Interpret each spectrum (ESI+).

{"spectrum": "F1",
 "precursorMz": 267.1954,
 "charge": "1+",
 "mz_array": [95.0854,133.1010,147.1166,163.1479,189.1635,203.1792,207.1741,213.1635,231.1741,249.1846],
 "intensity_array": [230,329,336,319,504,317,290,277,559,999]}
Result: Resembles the [M+H-H2O]+ spectrum of 12,15-dihydroxy-7-methyl-8-oxabicyclo[11.3.0]hexadeca-2,10-dien-9-one (CC1CCCC=CC2CC(O)CC2C(O)C=CC(=O)O1, m/z 263.1642); the precursor differs by +H4. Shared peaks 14, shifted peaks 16. Ion formula C16H27O3+. The link is tentative. Eluted at 8.2 min.
Fragment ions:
- m/z 95.0854 C7H11+
- m/z 133.1010 C10H13+
- m/z 147.1166 C11H15+
- m/z 163.1479 C12H19+
- m/z 189.1635 C14H21+ (C2H6O3 lost)
- m/z 203.1792 C15H23+ (CH2O2 + H2O lost)
- m/z 207.1741 C14H23O+ (C2H4O2 lost)
- m/z 213.1635 C16H21+ (3 H2O lost)
- m/z 231.1741 C16H23O+ (2 H2O lost)
- m/z 249.1846 C16H25O2+ (H2O lost)

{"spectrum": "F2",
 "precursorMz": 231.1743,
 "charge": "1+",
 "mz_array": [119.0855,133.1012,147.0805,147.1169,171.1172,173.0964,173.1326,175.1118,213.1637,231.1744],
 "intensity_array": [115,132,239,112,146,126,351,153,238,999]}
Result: Composition C16H23O+; not identified further. Estimated probability 1.00. Eluted at 8.3 min.
Fragment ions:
- m/z 119.0855 C9H11+
- m/z 133.1012 C10H13+ (C6H10O lost)
- m/z 147.0805 C10H11O+ (C6H12 lost)
- m/z 147.1169 C11H15+ (C5H8O lost)
- m/z 171.1172 C13H15+ (C3H8O lost)
- m/z 173.0964 C12H13O+ (C4H10 lost)
- m/z 173.1326 C13H17+ (C3H6O lost)
- m/z 175.1118 C12H15O+ (C4H8 lost)
- m/z 213.1637 C16H21+ (H2O lost)
- m/z 231.1744 precursor

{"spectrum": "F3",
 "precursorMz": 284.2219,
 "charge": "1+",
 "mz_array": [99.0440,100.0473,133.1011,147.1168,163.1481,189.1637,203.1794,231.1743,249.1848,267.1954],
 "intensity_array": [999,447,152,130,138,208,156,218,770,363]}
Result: C16H30NO3+; most likely C16H26O3 as [M+NH4]+. No structure assigned. Estimated probability 0.99. Eluted at 8.3 min.
Fragment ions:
- m/z 99.0440 C5H7O2+
- m/z 133.1011 C10H13+
- m/z 147.1168 C11H15+
- m/z 163.1481 C12H19+
- m/z 189.1637 C14H21+ (C2H9NO3 lost)
- m/z 203.1794 C15H23+ (CH7NO3 lost)
- m/z 231.1743 C16H23O+ (2 H2O + NH3 lost)
- m/z 249.1848 C16H25O2+ (H2O + NH3 lost)
- m/z 267.1954 C16H27O3+ (NH3 lost)

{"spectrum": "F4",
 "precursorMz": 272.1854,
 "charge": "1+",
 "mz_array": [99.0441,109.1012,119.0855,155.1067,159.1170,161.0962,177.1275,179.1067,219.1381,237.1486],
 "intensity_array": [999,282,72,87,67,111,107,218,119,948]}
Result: Composition C14H26NO4+; not identified further. Estimated probability 1.00. Eluted at 8.3 min.
Fragment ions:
- m/z 99.0441 C5H7O2+
- m/z 109.1012 C8H13+
- m/z 119.0855 C9H11+
- m/z 155.1067 C9H15O2+
- m/z 159.1170 C12H15+
- m/z 161.0962 C11H13O+
- m/z 177.1275 C12H17O+ (C2H9NO3 lost)
- m/z 179.1067 C11H15O2+ (C3H11NO2 lost)
- m/z 219.1381 C14H19O2+ (2 H2O + NH3 lost)
- m/z 237.1486 C14H21O3+ (H2O + NH3 lost)

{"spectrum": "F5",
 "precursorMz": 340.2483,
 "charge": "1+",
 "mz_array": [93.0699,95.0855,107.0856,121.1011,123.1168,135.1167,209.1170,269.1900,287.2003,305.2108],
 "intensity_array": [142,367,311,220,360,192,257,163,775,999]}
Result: Composition C19H34NO4+; not identified further. Estimated probability 1.00. Eluted at 8.3 min.
Fragment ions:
- m/z 93.0699 C7H9+
- m/z 95.0855 C7H11+
- m/z 107.0856 C8H11+
- m/z 123.1168 C9H15+
- m/z 135.1167 C10H15+
- m/z 209.1170 C12H17O3+
- m/z 269.1900 C19H25O+ (H9NO3 lost)
- m/z 287.2003 C19H27O2+ (2 H2O + NH3 lost)
- m/z 305.2108 C19H29O3+ (H2O + NH3 lost)

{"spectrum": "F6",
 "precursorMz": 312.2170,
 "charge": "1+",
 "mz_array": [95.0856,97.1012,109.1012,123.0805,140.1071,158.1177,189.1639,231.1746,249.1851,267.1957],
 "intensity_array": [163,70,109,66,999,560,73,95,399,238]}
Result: C17H30NO4+; most likely C17H29NO4 as [M+H]+. No structure assigned. Estimated probability 0.80. Eluted at 8.3 min.
Fragment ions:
- m/z 95.0856 C7H11+
- m/z 97.1012 C7H13+
- m/z 109.1012 C8H13+
- m/z 123.0805 C8H11O+
- m/z 140.1071 C8H14NO+
- m/z 158.1177 C8H16NO2+
- m/z 189.1639 C14H21+
- m/z 231.1746 C16H23O+ (CH7NO3 lost)
- m/z 249.1851 C16H25O2+ (CH5NO2 lost)
- m/z 267.1957 C16H27O3+ (CH3NO lost)

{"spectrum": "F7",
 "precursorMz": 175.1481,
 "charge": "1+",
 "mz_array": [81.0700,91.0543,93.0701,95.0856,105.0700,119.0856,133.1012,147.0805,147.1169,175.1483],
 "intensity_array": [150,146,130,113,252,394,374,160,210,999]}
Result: Composition C13H19+; not identified further. May be an in-source fragment. Estimated probability 1.00. Eluted at 8.3 min.
Fragment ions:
- m/z 81.0700 C6H9+ (C7H10 lost)
- m/z 91.0543 C7H7+ (C6H12 lost)
- m/z 93.0701 C7H9+ (C6H10 lost)
- m/z 95.0856 C7H11+ (C6H8 lost)
- m/z 105.0700 C8H9+ (C5H10 lost)
- m/z 119.0856 C9H11+ (C4H8 lost)
- m/z 133.1012 C10H13+ (C3H6 lost)
- m/z 147.1169 C11H15+ (C2H4 lost)
- m/z 175.1483 precursor

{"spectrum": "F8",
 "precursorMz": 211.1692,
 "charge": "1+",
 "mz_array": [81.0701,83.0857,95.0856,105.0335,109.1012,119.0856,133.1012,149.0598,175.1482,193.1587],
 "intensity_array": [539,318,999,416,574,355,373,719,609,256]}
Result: Composition C13H23O2+; not identified further. Estimated probability 0.99. Eluted at 8.3 min.
Fragment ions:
- m/z 81.0701 C6H9+
- m/z 83.0857 C6H11+
- m/z 95.0856 C7H11+
- m/z 109.1012 C8H13+
- m/z 133.1012 C10H13+ (C3H10O2 lost)
- m/z 175.1482 C13H19+ (2 H2O lost)
- m/z 193.1587 C13H21O+ (H2O lost)

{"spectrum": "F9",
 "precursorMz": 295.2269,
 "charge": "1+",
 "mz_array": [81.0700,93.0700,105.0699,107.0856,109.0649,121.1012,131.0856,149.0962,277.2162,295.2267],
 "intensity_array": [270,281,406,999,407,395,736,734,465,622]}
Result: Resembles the [M+H]+ spectrum of FA 18:4;O (m/z 293.2111); the precursor differs by +H2. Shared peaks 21, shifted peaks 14. Formula C18H30O3, [M+H]+. Likely change: two more hydrogens (a reduced form). The scaffold is a hypothesis. Eluted at 8.3 min.
Fragment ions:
- m/z 81.0700 C6H9+
- m/z 93.0700 C7H9+
- m/z 105.0699 C8H9+
- m/z 107.0856 C8H11+
- m/z 109.0649 C7H9O+
- m/z 131.0856 C10H11+
- m/z 149.0962 C10H13O+
- m/z 277.2162 C18H29O2+ (H2O lost)
- m/z 295.2267 precursor

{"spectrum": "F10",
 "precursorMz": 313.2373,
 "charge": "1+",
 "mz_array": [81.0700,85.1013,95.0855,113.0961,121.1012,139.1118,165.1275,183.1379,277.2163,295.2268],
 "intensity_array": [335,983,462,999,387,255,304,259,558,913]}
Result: Composition C18H33O4+; not identified further. Estimated probability 0.99. Eluted at 8.3 min.
Fragment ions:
- m/z 81.0700 C6H9+
- m/z 85.1013 C6H13+
- m/z 95.0855 C7H11+
- m/z 113.0961 C7H13O+
- m/z 139.1118 C9H15O+
- m/z 165.1275 C11H17O+
- m/z 183.1379 C11H19O2+
- m/z 277.2163 C18H29O2+ (2 H2O lost)
- m/z 295.2268 C18H31O3+ (H2O lost)
Candidates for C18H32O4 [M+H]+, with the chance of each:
- 10,12-dioxooctadecanoic acid, CCCCCCC(=O)CC(=O)CCCCCCCCC(=O)O (0.13)
- other (0.87)

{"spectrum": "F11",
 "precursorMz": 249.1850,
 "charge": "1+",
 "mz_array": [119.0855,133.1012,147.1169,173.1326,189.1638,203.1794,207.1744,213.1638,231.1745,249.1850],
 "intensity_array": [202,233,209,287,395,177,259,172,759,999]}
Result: Composition C16H25O2+; not identified further. Class: Prenol lipids. Estimated probability 1.00. Eluted at 8.4 min.
Fragment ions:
- m/z 119.0855 C9H11+
- m/z 133.1012 C10H13+
- m/z 147.1169 C11H15+
- m/z 173.1326 C13H17+ (C3H8O2 lost)
- m/z 189.1638 C14H21+ (C2H4O2 lost)
- m/z 203.1794 C15H23+ (CH2O2 lost)
- m/z 207.1744 C14H23O+ (C2H2O lost)
- m/z 213.1638 C16H21+ (2 H2O lost)
- m/z 231.1745 C16H23O+ (H2O lost)
- m/z 249.1850 precursor

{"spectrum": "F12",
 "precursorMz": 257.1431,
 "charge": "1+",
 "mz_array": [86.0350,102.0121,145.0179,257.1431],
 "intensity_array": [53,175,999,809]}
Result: C11H21N4OS+; most likely C11H20N4OS as [M+H]+. No structure assigned. Estimated probability 0.99. Eluted at 8.4 min.

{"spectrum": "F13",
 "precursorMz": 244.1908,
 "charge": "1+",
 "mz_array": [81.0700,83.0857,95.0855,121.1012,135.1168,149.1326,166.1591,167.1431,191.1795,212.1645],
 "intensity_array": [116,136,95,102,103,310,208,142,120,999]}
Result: C13H26NO3+; most likely C13H25NO3 as [M+H]+. No structure assigned. Class: Fatty Acyls. Estimated probability 0.98. Eluted at 8.4 min.
Fragment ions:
- m/z 81.0700 C6H9+
- m/z 83.0857 C6H11+
- m/z 95.0855 C7H11+
- m/z 135.1168 C10H15+
- m/z 149.1326 C11H17+ (C2H9NO3 lost)
- m/z 166.1591 C11H20N+ (C2H6O3 lost)
- m/z 167.1431 C11H19O+ (C2H7NO2 lost)
- m/z 212.1645 C12H22NO2+ (CH4O lost)

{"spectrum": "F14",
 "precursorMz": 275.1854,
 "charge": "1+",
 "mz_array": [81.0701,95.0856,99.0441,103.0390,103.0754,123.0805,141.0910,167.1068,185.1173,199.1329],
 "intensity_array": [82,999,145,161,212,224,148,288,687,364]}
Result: Composition C14H27O5+; not identified further. Estimated probability 0.99. Eluted at 8.4 min.
Fragment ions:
- m/z 81.0701 C6H9+
- m/z 95.0856 C7H11+
- m/z 99.0441 C5H7O2+
- m/z 103.0390 C4H7O3+
- m/z 103.0754 C5H11O2+
- m/z 123.0805 C8H11O+
- m/z 141.0910 C8H13O2+
- m/z 185.1173 C10H17O3+ (C4H10O2 lost)
- m/z 199.1329 C11H19O3+ (C3H8O2 lost)

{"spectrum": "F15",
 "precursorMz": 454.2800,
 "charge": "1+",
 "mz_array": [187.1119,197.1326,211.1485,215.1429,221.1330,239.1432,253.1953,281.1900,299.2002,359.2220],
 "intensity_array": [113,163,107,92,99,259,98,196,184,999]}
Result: C24H40NO7+; most likely C24H36O7 as [M+NH4]+. No structure assigned. Estimated probability 0.99. Eluted at 8.5 min.
Fragment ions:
- m/z 187.1119 C13H15O+
- m/z 197.1326 C15H17+
- m/z 211.1485 C16H19+
- m/z 215.1429 C15H19O+
- m/z 221.1330 C17H17+
- m/z 239.1432 C17H19O+
- m/z 359.2220 C22H31O4+ (C2H9NO3 lost)

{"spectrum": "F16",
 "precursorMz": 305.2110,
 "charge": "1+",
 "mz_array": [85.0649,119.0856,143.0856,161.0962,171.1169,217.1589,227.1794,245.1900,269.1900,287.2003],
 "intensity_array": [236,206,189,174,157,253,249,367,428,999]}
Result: Composition C19H29O3+; not identified further. Estimated probability 1.00. Eluted at 8.5 min.
Fragment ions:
- m/z 85.0649 C5H9O+
- m/z 119.0856 C9H11+
- m/z 143.0856 C11H11+
- m/z 161.0962 C11H13O+
- m/z 171.1169 C13H15+
- m/z 217.1589 C15H21O+ (C4H8O2 lost)
- m/z 227.1794 C17H23+ (C2H6O3 lost)
- m/z 245.1900 C17H25O+ (C2H4O2 lost)
- m/z 269.1900 C19H25O+ (2 H2O lost)
- m/z 287.2003 C19H27O2+ (H2O lost)

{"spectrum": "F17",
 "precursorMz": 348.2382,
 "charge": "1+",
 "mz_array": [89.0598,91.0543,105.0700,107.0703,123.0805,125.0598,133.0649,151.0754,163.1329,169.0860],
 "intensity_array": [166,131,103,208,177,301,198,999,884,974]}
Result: C17H34NO6+; most likely C17H30O6 as [M+NH4]+. No structure assigned. Estimated probability 0.98. Eluted at 8.5 min.
Fragment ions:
- m/z 89.0598 C4H9O2+
- m/z 91.0543 C7H7+
- m/z 105.0700 C8H9+
- m/z 107.0703 C4H11O3+
- m/z 123.0805 C8H11O+
- m/z 125.0598 C7H9O2+
- m/z 133.0649 C9H9O+
- m/z 151.0754 C9H11O2+
- m/z 163.1329 C8H19O3+
- m/z 169.0860 C9H13O3+

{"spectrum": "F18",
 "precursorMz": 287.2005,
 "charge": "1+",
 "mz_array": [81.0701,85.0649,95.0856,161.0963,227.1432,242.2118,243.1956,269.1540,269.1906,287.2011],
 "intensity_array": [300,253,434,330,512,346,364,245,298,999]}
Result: Composition C19H27O2+; not identified further. Estimated probability 0.99. May be an in-source fragment of F16. Eluted at 8.5 min.
Fragment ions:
- m/z 81.0701 C6H9+
- m/z 85.0649 C5H9O+
- m/z 95.0856 C7H11+
- m/z 161.0963 C11H13O+
- m/z 227.1432 C16H19O+ (C3H8O lost)
- m/z 269.1906 C19H25O+ (H2O lost)
- m/z 287.2011 precursor

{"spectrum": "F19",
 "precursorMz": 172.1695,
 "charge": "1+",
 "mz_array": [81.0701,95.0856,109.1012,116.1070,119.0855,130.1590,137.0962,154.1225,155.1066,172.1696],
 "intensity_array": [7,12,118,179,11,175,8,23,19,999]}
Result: C10H22NO+; most likely C10H21NO as [M+H]+. No structure assigned. Estimated probability 0.97. Eluted at 8.6 min.
Fragment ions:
- m/z 81.0701 C6H9+ (C4H13NO lost)
- m/z 95.0856 C7H11+ (C3H11NO lost)
- m/z 109.1012 C8H13+ (C2H9NO lost)
- m/z 116.1070 C6H14NO+ (C4H8 lost)
- m/z 130.1590 C8H20N+ (C2H2O lost)
- m/z 172.1696 precursor
Candidates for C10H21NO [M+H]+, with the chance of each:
- N,N-Dibutylacetamide, CCCCN(CCCC)C(C)=O (0.14)
- other (0.86)

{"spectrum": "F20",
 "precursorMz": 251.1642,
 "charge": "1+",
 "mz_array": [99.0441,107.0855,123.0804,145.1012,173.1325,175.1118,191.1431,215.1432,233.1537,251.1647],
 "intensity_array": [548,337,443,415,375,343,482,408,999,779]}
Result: Level 3: related to the [M+H]+ ion of Damsin, C=C1C(=O)OC2C1CCC(C)C1CCC(=O)C12C, with +H2 (+2.0157 Da). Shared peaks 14, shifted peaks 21. Formula C15H22O3, [M+H]+. The scaffold is a hypothesis. Eluted at 8.6 min.
Fragment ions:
- m/z 107.0855 C8H11+
- m/z 123.0804 C8H11O+
- m/z 145.1012 C11H13+
- m/z 173.1325 C13H17+ (C2H6O3 lost)
- m/z 175.1118 C12H15O+ (C3H8O2 lost)
- m/z 191.1431 C13H19O+ (C2H4O2 lost)
- m/z 215.1432 C15H19O+ (2 H2O lost)
- m/z 233.1537 C15H21O2+ (H2O lost)
- m/z 251.1647 precursor

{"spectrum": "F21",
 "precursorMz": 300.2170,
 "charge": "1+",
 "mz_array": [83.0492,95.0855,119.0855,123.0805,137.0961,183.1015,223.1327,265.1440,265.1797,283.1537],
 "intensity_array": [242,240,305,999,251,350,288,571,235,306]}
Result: C16H30NO4+; most likely C16H26O4 as [M+NH4]+. No structure assigned. Estimated probability 0.95. Eluted at 8.6 min.
Fragment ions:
- m/z 83.0492 C5H7O+
- m/z 95.0855 C7H11+
- m/z 119.0855 C9H11+
- m/z 123.0805 C8H11O+
- m/z 137.0961 C9H13O+
- m/z 183.1015 C10H15O3+
- m/z 223.1327 C13H19O3+ (C3H11NO lost)
- m/z 265.1797 C16H25O3+ (H2O + NH3 lost)

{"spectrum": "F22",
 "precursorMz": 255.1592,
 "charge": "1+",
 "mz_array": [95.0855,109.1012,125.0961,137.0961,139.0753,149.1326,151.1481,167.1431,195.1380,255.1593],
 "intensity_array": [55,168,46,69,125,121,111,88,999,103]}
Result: Composition C14H23O4+; not identified further. Estimated probability 0.99. Eluted at 8.6 min.
Fragment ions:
- m/z 95.0855 C7H11+
- m/z 109.1012 C8H13+
- m/z 125.0961 C8H13O+
- m/z 137.0961 C9H13O+
- m/z 139.0753 C8H11O2+
- m/z 149.1326 C11H17+
- m/z 151.1481 C11H19+
- m/z 167.1431 C11H19O+ (C3H4O3 lost)
- m/z 195.1380 C12H19O2+ (C2H4O2 lost)
- m/z 255.1593 precursor

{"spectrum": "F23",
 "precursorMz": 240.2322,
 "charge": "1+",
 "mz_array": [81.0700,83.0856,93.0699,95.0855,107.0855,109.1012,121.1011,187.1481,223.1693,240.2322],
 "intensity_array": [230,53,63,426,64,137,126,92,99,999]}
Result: Composition C15H30NO+; not identified further. Estimated probability 0.99. Eluted at 8.6 min.
Fragment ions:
- m/z 81.0700 C6H9+
- m/z 83.0856 C6H11+
- m/z 93.0699 C7H9+
- m/z 95.0855 C7H11+
- m/z 107.0855 C8H11+
- m/z 109.1012 C8H13+
- m/z 240.2322 precursor

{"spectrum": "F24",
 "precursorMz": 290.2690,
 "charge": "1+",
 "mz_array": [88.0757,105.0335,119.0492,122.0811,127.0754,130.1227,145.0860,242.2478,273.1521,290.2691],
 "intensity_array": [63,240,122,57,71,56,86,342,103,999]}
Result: Composition C16H36NO3+; not identified further. Estimated probability 0.91. Eluted at 8.6 min.
Fragment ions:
- m/z 88.0757 C4H10NO+
- m/z 122.0811 C4H12NO3+
- m/z 127.0754 C7H11O2+
- m/z 130.1227 C7H16NO+
- m/z 145.0860 C7H13O3+
- m/z 242.2478 C15H32NO+ (CH4O2 lost)
- m/z 290.2691 precursor
Candidates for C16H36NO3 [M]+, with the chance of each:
- dodecyl-hydroxy-bis(2-hydroxyethyl)azanium, CCCCCCCCCCCC[N+](O)(CCO)CCO (0.14)
- other (0.86)

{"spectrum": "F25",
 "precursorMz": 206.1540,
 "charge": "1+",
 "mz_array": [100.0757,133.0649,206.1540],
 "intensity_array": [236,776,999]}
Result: C13H20NO+; most likely C13H19NO as [M+H]+. No structure assigned. Class: Benzene and substituted derivatives. Estimated probability 0.99. Eluted at 8.6 min.
Fragment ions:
- m/z 100.0757 C5H10NO+
- m/z 133.0649 C9H9O+ (C4H11N lost)
- m/z 206.1540 precursor

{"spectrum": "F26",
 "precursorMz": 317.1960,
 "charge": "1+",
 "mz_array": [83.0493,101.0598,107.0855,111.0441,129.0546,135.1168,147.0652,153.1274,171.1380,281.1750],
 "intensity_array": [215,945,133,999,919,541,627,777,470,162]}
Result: Composition C16H29O6+; not identified further. Estimated probability 1.00. Eluted at 8.6 min.
Fragment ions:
- m/z 83.0493 C5H7O+
- m/z 101.0598 C5H9O2+
- m/z 107.0855 C8H11+
- m/z 111.0441 C6H7O2+
- m/z 129.0546 C6H9O3+
- m/z 135.1168 C10H15+
- m/z 147.0652 C6H11O4+
- m/z 153.1274 C10H17O+
- m/z 171.1380 C10H19O2+
- m/z 281.1750 C16H25O4+ (2 H2O lost)

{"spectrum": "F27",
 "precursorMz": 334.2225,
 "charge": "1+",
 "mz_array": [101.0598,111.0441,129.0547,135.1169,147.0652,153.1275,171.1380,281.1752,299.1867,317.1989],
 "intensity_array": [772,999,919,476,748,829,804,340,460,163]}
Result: C16H32NO6+; most likely C16H28O6 as [M+NH4]+. No structure assigned. Estimated probability 0.99. Eluted at 8.6 min.
Fragment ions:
- m/z 101.0598 C5H9O2+
- m/z 111.0441 C6H7O2+
- m/z 129.0547 C6H9O3+
- m/z 135.1169 C10H15+
- m/z 147.0652 C6H11O4+
- m/z 153.1275 C10H17O+
- m/z 171.1380 C10H19O2+
- m/z 281.1752 C16H25O4+ (2 H2O + NH3 lost)
Candidates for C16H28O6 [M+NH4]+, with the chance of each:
- O=C(O)CCCCCCCCCOC(=O)CCCCC(=O)O (in silico) (0.17)
- other (0.83)

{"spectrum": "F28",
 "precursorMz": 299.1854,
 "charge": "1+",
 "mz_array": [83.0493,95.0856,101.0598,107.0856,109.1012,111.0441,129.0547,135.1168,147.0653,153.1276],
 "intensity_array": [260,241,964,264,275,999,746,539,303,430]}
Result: Composition C16H27O5+; not identified further. Estimated probability 1.00. Eluted at 8.6 min.
Fragment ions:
- m/z 83.0493 C5H7O+
- m/z 95.0856 C7H11+
- m/z 101.0598 C5H9O2+
- m/z 107.0856 C8H11+
- m/z 109.1012 C8H13+
- m/z 111.0441 C6H7O2+
- m/z 129.0547 C6H9O3+
- m/z 135.1168 C10H15+
- m/z 147.0653 C6H11O4+
- m/z 153.1276 C10H17O+

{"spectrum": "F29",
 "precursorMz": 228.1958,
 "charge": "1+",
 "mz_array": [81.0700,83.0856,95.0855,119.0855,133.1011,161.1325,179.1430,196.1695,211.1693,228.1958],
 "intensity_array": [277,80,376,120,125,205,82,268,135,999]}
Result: Composition C13H26NO2+; not identified further. Estimated probability 1.00. Eluted at 8.6 min.
Fragment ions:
- m/z 81.0700 C6H9+
- m/z 83.0856 C6H11+
- m/z 95.0855 C7H11+
- m/z 119.0855 C9H11+
- m/z 133.1011 C10H13+ (C3H13NO2 lost)
- m/z 161.1325 C12H17+ (CH9NO2 lost)
- m/z 179.1430 C12H19O+ (CH7NO lost)
- m/z 196.1695 C12H22NO+ (CH4O lost)
- m/z 211.1693 C13H23O2+ (NH3 lost)
- m/z 228.1958 precursor

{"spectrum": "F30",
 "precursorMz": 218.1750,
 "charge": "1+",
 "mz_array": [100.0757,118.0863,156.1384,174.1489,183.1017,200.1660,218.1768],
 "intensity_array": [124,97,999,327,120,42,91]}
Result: Composition C11H24NO3+; not identified further. Estimated probability 1.00. Eluted at 8.7 min.
Fragment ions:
- m/z 100.0757 C5H10NO+
- m/z 118.0863 C5H12NO2+
- m/z 156.1384 C9H18NO+ (C2H6O2 lost)
- m/z 174.1489 C9H20NO2+ (C2H4O lost)
- m/z 218.1768 precursor

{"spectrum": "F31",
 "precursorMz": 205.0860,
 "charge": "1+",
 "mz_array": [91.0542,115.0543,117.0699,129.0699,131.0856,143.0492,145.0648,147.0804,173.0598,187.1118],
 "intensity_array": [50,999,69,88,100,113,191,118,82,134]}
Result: Composition C12H13O3+; not identified further. Estimated probability 1.00. Eluted at 8.7 min.
Fragment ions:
- m/z 91.0542 C7H7+
- m/z 115.0543 C9H7+ (C3H6O3 lost)
- m/z 117.0699 C9H9+ (C3H4O3 lost)
- m/z 129.0699 C10H9+ (C2H4O3 lost)
- m/z 131.0856 C10H11+ (C2H2O3 lost)
- m/z 143.0492 C10H7O+ (C2H6O2 lost)
- m/z 145.0648 C10H9O+ (C2H4O2 lost)
- m/z 147.0804 C10H11O+ (C2H2O2 lost)
- m/z 173.0598 C11H9O2+ (CH4O lost)

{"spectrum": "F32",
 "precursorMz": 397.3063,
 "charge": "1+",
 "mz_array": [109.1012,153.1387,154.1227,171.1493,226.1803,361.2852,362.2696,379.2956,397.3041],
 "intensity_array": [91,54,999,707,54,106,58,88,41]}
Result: C22H41N2O4+; most likely C22H40N2O4 as [M+H]+. No structure assigned. Class: Fatty Acyls. Estimated probability 0.85. Eluted at 8.7 min.
Fragment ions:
- m/z 109.1012 C8H13+
- m/z 153.1387 C9H17N2+
- m/z 154.1227 C9H16NO+
- m/z 171.1493 C9H19N2O+
- m/z 226.1803 C13H24NO2+
- m/z 361.2852 C22H37N2O2+ (2 H2O lost)
- m/z 362.2696 C22H36NO3+ (H2O + NH3 lost)
- m/z 379.2956 C22H39N2O3+ (H2O lost)
- m/z 397.3041 precursor
Candidates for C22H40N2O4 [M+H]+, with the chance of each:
- NC(=O)CC1(CNC(=O)CCCCCCCCCCCC(=O)O)CCCCC1 (in silico) (0.11)
- other (0.89)

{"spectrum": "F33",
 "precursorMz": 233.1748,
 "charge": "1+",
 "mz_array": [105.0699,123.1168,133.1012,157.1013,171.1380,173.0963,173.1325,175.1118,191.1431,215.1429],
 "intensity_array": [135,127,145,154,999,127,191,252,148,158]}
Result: C12H25O4+; most likely C12H24O4 as [M+H]+. No structure assigned. Estimated probability 0.98. Eluted at 8.7 min.
Fragment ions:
- m/z 105.0699 C8H9+
- m/z 123.1168 C9H15+
- m/z 133.1012 C10H13+
- m/z 171.1380 C10H19O2+ (C2H6O2 lost)

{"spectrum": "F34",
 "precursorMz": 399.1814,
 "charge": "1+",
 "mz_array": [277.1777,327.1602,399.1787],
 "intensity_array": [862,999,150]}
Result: No confident match or formula. Eluted at 8.7 min.

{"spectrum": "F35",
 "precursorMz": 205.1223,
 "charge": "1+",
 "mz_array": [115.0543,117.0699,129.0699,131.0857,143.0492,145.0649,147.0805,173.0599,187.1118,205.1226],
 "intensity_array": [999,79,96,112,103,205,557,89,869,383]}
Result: Composition C13H17O2+; not identified further. Estimated probability 1.00. Eluted at 8.7 min.
Fragment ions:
- m/z 115.0543 C9H7+ (C4H10O2 lost)
- m/z 117.0699 C9H9+ (C4H8O2 lost)
- m/z 129.0699 C10H9+ (C3H8O2 lost)
- m/z 131.0857 C10H11+ (C3H6O2 lost)
- m/z 143.0492 C10H7O+ (C3H10O lost)
- m/z 145.0649 C10H9O+ (C3H8O lost)
- m/z 147.0805 C10H11O+ (C3H6O lost)
- m/z 187.1118 C13H15O+ (H2O lost)
- m/z 205.1226 precursor

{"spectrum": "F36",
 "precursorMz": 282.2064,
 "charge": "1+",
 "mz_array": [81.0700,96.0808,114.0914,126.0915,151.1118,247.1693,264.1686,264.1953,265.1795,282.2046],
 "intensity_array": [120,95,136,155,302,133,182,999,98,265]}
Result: Composition C16H28NO3+; not identified further. Estimated probability 1.00. Eluted at 8.8 min.
Fragment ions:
- m/z 81.0700 C6H9+
- m/z 96.0808 C6H10N+
- m/z 114.0914 C6H12NO+
- m/z 126.0915 C7H12NO+
- m/z 151.1118 C10H15O+
- m/z 247.1693 C16H23O2+ (H2O + NH3 lost)
- m/z 264.1953 C16H26NO2+ (H2O lost)
- m/z 265.1795 C16H25O3+ (NH3 lost)
- m/z 282.2046 precursor

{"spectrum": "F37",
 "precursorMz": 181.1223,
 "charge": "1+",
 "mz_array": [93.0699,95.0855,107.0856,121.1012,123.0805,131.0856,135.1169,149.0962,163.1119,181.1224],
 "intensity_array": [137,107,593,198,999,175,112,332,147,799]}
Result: Composition C11H17O2+; not identified further. Estimated probability 1.00. Eluted at 8.8 min.
Fragment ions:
- m/z 93.0699 C7H9+ (C4H8O2 lost)
- m/z 95.0855 C7H11+ (C4H6O2 lost)
- m/z 107.0856 C8H11+ (C3H6O2 lost)
- m/z 123.0805 C8H11O+ (C3H6O lost)
- m/z 131.0856 C10H11+ (CH6O2 lost)
- m/z 135.1169 C10H15+ (CH2O2 lost)
- m/z 149.0962 C10H13O+ (CH4O lost)
- m/z 163.1119 C11H15O+ (H2O lost)
- m/z 181.1224 precursor

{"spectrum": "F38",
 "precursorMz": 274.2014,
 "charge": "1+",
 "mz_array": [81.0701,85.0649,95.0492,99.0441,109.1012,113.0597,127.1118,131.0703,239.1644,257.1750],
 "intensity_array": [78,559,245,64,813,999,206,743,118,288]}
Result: Composition C14H28NO4+; not identified further. Estimated probability 1.00. Eluted at 8.8 min.
Fragment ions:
- m/z 81.0701 C6H9+
- m/z 85.0649 C5H9O+
- m/z 95.0492 C6H7O+
- m/z 99.0441 C5H7O2+
- m/z 109.1012 C8H13+
- m/z 113.0597 C6H9O2+
- m/z 127.1118 C8H15O+
- m/z 131.0703 C6H11O3+
- m/z 239.1644 C14H23O3+ (H2O + NH3 lost)
- m/z 257.1750 C14H25O4+ (NH3 lost)

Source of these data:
Source given for the study: environmental samples
Instrument: Q Exactive
Preparation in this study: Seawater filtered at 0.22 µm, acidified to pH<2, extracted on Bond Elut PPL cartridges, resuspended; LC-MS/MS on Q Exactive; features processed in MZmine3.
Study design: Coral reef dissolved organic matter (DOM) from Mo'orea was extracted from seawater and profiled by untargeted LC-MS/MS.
Material: seawater DOM (PPL extract)
Setting: coral reef, Mo'orea
Method: Q Exactive LC-MS/MS, PPL extract
Data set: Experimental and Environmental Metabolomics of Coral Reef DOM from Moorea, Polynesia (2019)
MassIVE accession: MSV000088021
